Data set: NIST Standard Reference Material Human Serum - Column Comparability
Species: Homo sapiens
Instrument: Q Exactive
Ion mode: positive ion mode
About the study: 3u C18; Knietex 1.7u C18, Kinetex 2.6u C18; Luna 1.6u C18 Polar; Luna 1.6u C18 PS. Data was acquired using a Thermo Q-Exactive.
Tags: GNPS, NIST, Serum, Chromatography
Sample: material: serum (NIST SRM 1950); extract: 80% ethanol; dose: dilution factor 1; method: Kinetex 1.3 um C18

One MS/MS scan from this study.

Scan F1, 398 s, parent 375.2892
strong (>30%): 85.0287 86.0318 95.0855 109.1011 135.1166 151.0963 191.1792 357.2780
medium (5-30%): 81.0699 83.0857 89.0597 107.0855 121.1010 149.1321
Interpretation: Ion formula C24H39O3+; adduct and structure open. Confidence 1.00.
Peaks: m/z 357.2780 C24H37O2+ (H2O lost) | m/z 191.1792 C14H23+ | m/z 149.1321 C11H17+ | m/z 135.1166 C10H15+ | m/z 121.1010 C9H13+ | m/z 109.1011 C8H13+ | m/z 107.0855 C8H11+ | m/z 95.0855 C7H11+ | m/z 85.0287 C4H5O2+ | m/z 83.0857 C6H11+ | m/z 81.0699 C6H9+
